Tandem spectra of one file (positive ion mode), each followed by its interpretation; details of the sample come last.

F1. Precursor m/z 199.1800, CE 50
{58.0650 <100.00>[C3H8N+] 123.1169 <25.05>[C9H15+ (C2H8N2O lost)] 81.0699 <20.32>[C6H9+] 74.0965 <19.18>[C4H12N+] 100.0761 <8.23>[C5H10NO+ (C6H13N lost)] 128.1445 <5.52> 81.1040 <5.34> 58.0351 <4.80>}
Likely formula C11H22N2O ([M+H]+, ion C11H23N2O+). Retention 4.1 min.
Candidates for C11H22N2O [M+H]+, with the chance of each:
- N-(2,2,6,6-tetramethylpiperidin-4-yl)acetamide, CC(=O)NC1CC(C)(C)NC(C)(C)C1 0.13
- something else 0.87

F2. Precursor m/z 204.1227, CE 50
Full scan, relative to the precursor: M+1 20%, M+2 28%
{85.0283 <100.00>[C4H5O2+] 60.0807 <23.14>[C3H10N+] 88.0377 <19.13> 106.1111 <18.38>}
Composition C9H18NO4+; not identified further. Retention 4.1 min.

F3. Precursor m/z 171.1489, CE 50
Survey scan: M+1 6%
{46.0651 <100.00>[C2H8N+] 72.0445 <92.53>[C3H6NO+ (C6H13N lost)] 171.1495 <68.21>[precursor] 89.0711 <67.72>[C3H9N2O+ (C6H10 lost)] 55.0542 <46.24>[C4H7+]}
Likely formula C9H18N2O ([M+H]+, ion C9H19N2O+). Class: Organic carbonic acids and derivatives. Retention 4.1 min.
Candidates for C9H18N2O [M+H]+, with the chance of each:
- 3-Cyclohexyl-1,1-dimethylurea, CN(C)C(=O)NC1CCCCC1 0.19
- something else 0.81

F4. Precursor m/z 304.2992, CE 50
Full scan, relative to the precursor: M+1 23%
{91.0541 <100.00>[C7H7+] 304.2999 <54.49>[precursor] 58.0651 <32.69>[C3H8N+] 212.2368 <21.04>[C14H30N+ (C7H8 lost)] 102.0913 <2.88>}
Composition C21H38N+; not identified further. Class: Benzene and substituted derivatives. Retention 4.1 min.

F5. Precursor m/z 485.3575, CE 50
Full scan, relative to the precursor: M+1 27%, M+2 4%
{102.0913 <100.00>[C5H12NO+] 485.3579 <23.93>[precursor] 84.0807 <11.77>[C5H10N+] 123.1168 <9.31>[C9H15+] 81.0698 <8.79>[C6H9+] 302.1957 <7.87>[C15H28NO5+] 128.1069 <6.12>[C7H14NO+] 58.0650 <3.14> 184.1692 <3.02> 62.0600 <2.25>}
Composition C26H49N2O6+; not identified further. Class: Piperidines. Retention 4.1 min.

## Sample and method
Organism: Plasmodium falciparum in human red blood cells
MS platform: Thermo Orbitrap Exploris 240
Health: infected
Strain: PfD7-GFP
Treatment: vehicle (DMSO)
Time: 8 h
Material: red blood cells
This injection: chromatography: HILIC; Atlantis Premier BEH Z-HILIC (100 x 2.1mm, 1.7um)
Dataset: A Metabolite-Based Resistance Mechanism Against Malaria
